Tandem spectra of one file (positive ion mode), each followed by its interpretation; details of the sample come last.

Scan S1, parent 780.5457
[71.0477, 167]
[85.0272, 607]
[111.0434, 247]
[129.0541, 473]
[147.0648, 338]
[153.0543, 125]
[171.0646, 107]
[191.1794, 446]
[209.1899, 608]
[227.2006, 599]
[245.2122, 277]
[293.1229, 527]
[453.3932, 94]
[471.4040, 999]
Composition C40H78NO13+; not identified further. Confidence 0.96. Retention 17.3 min.
Peak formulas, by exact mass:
  71.0477: C4H7O+
  85.0272: C4H5O2+
  111.0434: C6H7O2+
  129.0541: C6H9O3+
  147.0648: C6H11O4+
  153.0543: C8H9O3+
  171.0646: C8H11O4+
  191.1794: C14H23+
  209.1899: C14H25O+
  227.2006: C14H27O2+
  293.1229: C12H21O8+
  453.3932: C28H53O4+
  471.4040: C28H55O5+

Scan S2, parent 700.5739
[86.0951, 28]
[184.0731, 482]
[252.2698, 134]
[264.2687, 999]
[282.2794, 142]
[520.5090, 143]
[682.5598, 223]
Level 3: HexCer 18:1;O2/16:0 | C40H77NO8 | [M+H]+. Double-bond positions are not determined. Retention 19.2 min.
Peak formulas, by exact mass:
  264.2687: C18H34N+
  282.2794: C18H36NO+
  520.5090: C34H66NO2+
  682.5598: C40H76NO7+ (H2O lost)

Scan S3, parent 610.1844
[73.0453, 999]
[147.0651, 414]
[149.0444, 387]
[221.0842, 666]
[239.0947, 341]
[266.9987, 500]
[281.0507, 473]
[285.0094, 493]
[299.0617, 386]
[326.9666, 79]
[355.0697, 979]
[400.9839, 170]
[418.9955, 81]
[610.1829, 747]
No annotation. Retention 21.7 min.

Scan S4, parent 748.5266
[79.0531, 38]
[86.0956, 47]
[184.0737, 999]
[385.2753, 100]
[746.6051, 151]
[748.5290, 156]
Composition C43H75NO7P+; not identified further. Class: Glycerophospholipids. Confidence 0.92. Retention 21.9 min.
Peak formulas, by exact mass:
  86.0956: C5H12N+
  184.0737: C12H10NO+
  748.5290: C43H75NO7P+ precursor

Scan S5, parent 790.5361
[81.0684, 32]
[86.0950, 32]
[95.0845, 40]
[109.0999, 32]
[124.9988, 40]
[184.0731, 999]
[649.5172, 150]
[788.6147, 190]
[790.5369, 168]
Composition C45H77NO8P+; not identified further. Class: Glycerophospholipids. Confidence 1.00. Retention 20.4 min.
Peak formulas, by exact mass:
  95.0845: C7H11+
  124.9988: C2H6O4P+
  649.5172: C43H69O4+
  790.5369: C45H77NO8P+ precursor

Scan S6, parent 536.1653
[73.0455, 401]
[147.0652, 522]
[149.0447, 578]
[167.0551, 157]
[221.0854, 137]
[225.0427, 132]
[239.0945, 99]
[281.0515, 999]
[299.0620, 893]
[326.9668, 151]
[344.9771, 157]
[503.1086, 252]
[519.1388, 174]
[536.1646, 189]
No confident match or formula. Retention 20.4 min.

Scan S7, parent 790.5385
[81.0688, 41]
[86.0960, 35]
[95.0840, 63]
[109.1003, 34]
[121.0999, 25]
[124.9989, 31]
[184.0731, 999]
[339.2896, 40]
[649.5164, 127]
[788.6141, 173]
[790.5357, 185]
Composition C45H77NO8P+; not identified further. Class: Glycerophospholipids. Confidence 1.00. Retention 20.4 min.
Peak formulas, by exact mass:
  81.0688: C6H9+
  95.0840: C7H11+
  649.5164: C43H69O4+
  790.5357: C45H77NO8P+ precursor

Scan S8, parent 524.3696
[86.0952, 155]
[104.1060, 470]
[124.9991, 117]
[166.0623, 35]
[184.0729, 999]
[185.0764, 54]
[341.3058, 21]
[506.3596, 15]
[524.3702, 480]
Level 3: LPC 18:0 | C26H54NO7P | [M+H]+. Branching and the place of the chain on the backbone are not determined. Retention 13.0 min.
Peak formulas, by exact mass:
  86.0952: C5H12N+
  104.1060: C5H14NO+
  124.9991: C2H6O4P+
  524.3702: C26H55NO7P+ precursor

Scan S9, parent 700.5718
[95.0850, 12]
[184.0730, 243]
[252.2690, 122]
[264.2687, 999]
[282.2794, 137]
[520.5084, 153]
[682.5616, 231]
[M+H]+ of HexCer 18:1;O2/16:0, C40H77NO8 (rule-based lipid annotation). Retention 19.3 min.
Peak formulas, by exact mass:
  264.2687: C18H34N+
  282.2794: C18H36NO+
  520.5084: C34H66NO2+
  682.5616: C40H76NO7+ (H2O lost)

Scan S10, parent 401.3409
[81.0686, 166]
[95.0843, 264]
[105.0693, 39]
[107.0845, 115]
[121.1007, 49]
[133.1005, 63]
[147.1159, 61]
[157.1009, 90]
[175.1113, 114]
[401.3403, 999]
Composition C27H45O2+; not identified further. Class: Steroids and steroid derivatives. Confidence 1.00. Retention 17.1 min.
Peak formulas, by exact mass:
  81.0686: C6H9+
  95.0843: C7H11+
  105.0693: C8H9+
  107.0845: C8H11+
  121.1007: C9H13+
  133.1005: C10H13+
  147.1159: C11H15+
  157.1009: C12H13+
  175.1113: C12H15O+
  401.3403: C27H45O2+ precursor

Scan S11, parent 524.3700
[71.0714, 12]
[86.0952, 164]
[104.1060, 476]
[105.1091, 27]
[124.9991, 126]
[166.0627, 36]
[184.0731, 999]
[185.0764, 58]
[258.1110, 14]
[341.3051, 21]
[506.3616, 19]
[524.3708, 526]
Fragments are those of a lysophosphatidylcholine. Mass fits LPC 18:0, C26H54NO7P, as [M+H]+. Retention 13.0 min.
Peak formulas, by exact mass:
  86.0952: C5H12N+
  104.1060: C5H14NO+
  124.9991: C2H6O4P+
  524.3708: C26H55NO7P+ precursor

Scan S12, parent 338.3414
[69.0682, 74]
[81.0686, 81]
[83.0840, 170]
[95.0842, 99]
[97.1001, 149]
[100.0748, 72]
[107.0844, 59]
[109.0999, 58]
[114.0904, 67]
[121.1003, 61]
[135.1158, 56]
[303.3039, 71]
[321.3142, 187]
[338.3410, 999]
Level 3: C22H43NO | [M+H]+ | FA 22:1 amide or isomer. The chain is known only by its carbons and double bonds. Belongs to fatty acid amide. Retention 18.1 min.
Peak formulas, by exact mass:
  69.0682: C5H9+
  81.0686: C6H9+
  83.0840: C6H11+
  95.0842: C7H11+
  97.1001: C7H13+
  100.0748: C5H10NO+
  107.0844: C8H11+
  109.0999: C8H13+
  114.0904: C6H12NO+
  121.1003: C9H13+
  135.1158: C10H15+
  303.3039: C22H39+ (H2O + NH3 lost)
  321.3142: C22H41O+ (NH3 lost)
  338.3410: C22H44NO+ precursor

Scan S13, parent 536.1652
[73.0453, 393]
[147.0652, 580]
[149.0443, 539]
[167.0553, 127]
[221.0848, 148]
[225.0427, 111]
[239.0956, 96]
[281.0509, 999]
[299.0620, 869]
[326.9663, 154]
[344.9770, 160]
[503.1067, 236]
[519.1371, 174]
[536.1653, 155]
Not annotated. Retention 20.4 min.

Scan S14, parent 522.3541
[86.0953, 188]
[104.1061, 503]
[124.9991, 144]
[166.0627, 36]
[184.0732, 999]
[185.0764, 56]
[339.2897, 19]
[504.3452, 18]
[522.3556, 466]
Level 3: LPC 18:1 | C26H52NO7P | [M+H]+. Double-bond position and branching are not determined. Retention 12.1 min.
Peak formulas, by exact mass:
  86.0953: C5H12N+
  104.1061: C5H14NO+
  124.9991: C2H6O4P+
  522.3556: C26H53NO7P+ precursor

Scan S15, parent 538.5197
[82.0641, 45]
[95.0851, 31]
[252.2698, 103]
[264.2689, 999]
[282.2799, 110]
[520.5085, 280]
ceramide; Cer 18:1;O2/16:0; C34H67NO3; [M+H]+. Double-bond positions are not determined. Retention 21.4 min.
Peak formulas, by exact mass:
  82.0641: C5H8N+
  264.2689: C18H34N+
  520.5085: C34H66NO2+ (H2O lost)

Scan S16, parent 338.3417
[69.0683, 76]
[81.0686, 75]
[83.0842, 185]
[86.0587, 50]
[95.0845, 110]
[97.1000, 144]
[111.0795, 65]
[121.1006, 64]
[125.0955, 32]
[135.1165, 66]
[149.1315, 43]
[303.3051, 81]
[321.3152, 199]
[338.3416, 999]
C22H43NO, [M+H]+: FA 22:1 amide or an isomer (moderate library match). The chain is known only by its carbons and double bonds. (fatty acid amide). Retention 18.1 min.
Peak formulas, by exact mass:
  69.0683: C5H9+
  81.0686: C6H9+
  83.0842: C6H11+
  86.0587: C4H8NO+
  95.0845: C7H11+
  97.1000: C7H13+
  111.0795: C7H11O+
  121.1006: C9H13+
  125.0955: C8H13O+
  135.1165: C10H15+
  149.1315: C11H17+
  321.3152: C22H41O+ (NH3 lost)
  338.3416: C22H44NO+ precursor

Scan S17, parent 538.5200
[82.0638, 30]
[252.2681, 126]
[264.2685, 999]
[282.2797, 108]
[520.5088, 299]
Fragments are those of a ceramide. Mass fits Cer 18:1;O2/16:0, C34H67NO3, as [M+H]+. Double-bond positions are not determined. Retention 21.3 min.
Peak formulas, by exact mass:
  252.2681: C17H34N+
  264.2685: C18H34N+
  520.5088: C34H66NO2+ (H2O lost)

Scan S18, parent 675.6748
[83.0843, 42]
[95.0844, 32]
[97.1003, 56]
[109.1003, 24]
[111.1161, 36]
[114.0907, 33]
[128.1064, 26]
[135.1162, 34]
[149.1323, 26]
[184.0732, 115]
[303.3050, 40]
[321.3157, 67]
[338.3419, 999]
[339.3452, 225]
Composition C44H87N2O2+; not identified further. Class: Fatty Acyls. Confidence 0.99. Retention 17.8 min.
Peak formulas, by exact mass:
  83.0843: C6H11+
  97.1003: C7H13+
  338.3419: C22H44NO+

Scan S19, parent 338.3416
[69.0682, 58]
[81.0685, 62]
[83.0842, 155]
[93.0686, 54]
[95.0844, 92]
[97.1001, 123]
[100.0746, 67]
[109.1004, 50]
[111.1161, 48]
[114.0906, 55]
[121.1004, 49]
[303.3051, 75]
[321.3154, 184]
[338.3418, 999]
Composition C22H44NO+; not identified further. Class: Fatty Acyls. Confidence 1.00. Retention 17.7 min.
Peak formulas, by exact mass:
  69.0682: C5H9+
  81.0685: C6H9+
  83.0842: C6H11+
  93.0686: C7H9+
  95.0844: C7H11+
  97.1001: C7H13+
  100.0746: C5H10NO+
  109.1004: C8H13+
  111.1161: C8H15+
  114.0906: C6H12NO+
  121.1004: C9H13+
  321.3154: C22H41O+ (NH3 lost)
  338.3418: C22H44NO+ precursor

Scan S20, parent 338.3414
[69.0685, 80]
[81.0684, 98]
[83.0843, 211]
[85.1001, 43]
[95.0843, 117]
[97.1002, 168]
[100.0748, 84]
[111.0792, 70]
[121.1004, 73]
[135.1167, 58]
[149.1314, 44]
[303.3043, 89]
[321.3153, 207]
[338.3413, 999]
[M+H]+ of C22H43NO. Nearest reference: FA 22:1 amide; the fit is partial. Double-bond position and branching are not determined. Compound class: fatty acid amide. Retention 18.2 min.
Peak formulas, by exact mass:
  69.0685: C5H9+
  81.0684: C6H9+
  83.0843: C6H11+
  85.1001: C6H13+
  95.0843: C7H11+
  97.1002: C7H13+
  100.0748: C5H10NO+
  111.0792: C7H11O+
  121.1004: C9H13+
  135.1167: C10H15+
  149.1314: C11H17+
  303.3043: C22H39+ (H2O + NH3 lost)
  321.3153: C22H41O+ (NH3 lost)
  338.3413: C22H44NO+ precursor

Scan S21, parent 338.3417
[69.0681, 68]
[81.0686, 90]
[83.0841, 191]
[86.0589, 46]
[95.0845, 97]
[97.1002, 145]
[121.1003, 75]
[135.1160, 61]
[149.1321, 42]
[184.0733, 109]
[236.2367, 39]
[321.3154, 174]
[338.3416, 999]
Formula only (level 4): ion C22H44NO+; adduct uncertain. Retention 17.7 min.
Peak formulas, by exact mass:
  81.0686: C6H9+
  83.0841: C6H11+
  86.0589: C4H8NO+
  95.0845: C7H11+
  97.1002: C7H13+
  121.1003: C9H13+
  135.1160: C10H15+
  149.1321: C11H17+
  236.2367: C16H30N+
  321.3154: C22H41O+ (NH3 lost)
  338.3416: C22H44NO+ precursor

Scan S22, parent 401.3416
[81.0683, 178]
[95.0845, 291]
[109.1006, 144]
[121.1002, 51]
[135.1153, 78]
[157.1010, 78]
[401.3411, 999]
Composition C27H45O2+; not identified further. Class: Steroids and steroid derivatives. Confidence 1.00. Retention 17.1 min.
Peak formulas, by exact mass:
  81.0683: C6H9+
  95.0845: C7H11+
  109.1006: C8H13+
  121.1002: C9H13+
  135.1153: C10H15+
  157.1010: C12H13+
  401.3411: C27H45O2+ precursor

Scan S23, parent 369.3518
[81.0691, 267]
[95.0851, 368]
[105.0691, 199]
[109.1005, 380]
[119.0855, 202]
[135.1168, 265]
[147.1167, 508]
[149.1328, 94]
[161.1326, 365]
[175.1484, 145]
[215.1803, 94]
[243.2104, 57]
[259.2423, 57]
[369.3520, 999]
Composition C27H45+; not identified further. Class: Steroids and steroid derivatives. Confidence 1.00. Retention 20.2 min.
Peak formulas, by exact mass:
  81.0691: C6H9+
  95.0851: C7H11+
  105.0691: C8H9+
  109.1005: C8H13+
  119.0855: C9H11+
  135.1168: C10H15+
  147.1167: C11H15+
  161.1326: C12H17+
  243.2104: C18H27+
  259.2423: C19H31+
  369.3520: C27H45+ precursor

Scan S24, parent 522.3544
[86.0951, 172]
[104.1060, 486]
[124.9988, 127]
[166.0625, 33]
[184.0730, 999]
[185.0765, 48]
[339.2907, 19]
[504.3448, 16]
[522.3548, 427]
[M+H]+ of LPC 18:1, C26H52NO7P (rule-based lipid annotation). Double-bond position and branching are not determined. Retention 12.1 min.
Peak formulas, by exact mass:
  86.0951: C5H12N+
  104.1060: C5H14NO+
  124.9988: C2H6O4P+
  522.3548: C26H53NO7P+ precursor

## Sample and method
Organism: Mus musculus
Mass spectrometer: impact II
Study design: Murine airway epithelial LA-4 cells and RAW264.7 macrophages were exposed to Burkholderia thailandensis at two multiplicities of infection and sampled at several times after exposure. Cell extracts and conditioned media were profiled by LC-MS/MS, alongside bacterial monocultures and unexposed cells.
Preparation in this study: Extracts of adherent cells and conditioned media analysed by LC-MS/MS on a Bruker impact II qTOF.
This injection: treatment: exposed to B. thailandensis; strain: RAW264.7; time: 24 h post exposure; material: cells; dose: MOI 20
Project: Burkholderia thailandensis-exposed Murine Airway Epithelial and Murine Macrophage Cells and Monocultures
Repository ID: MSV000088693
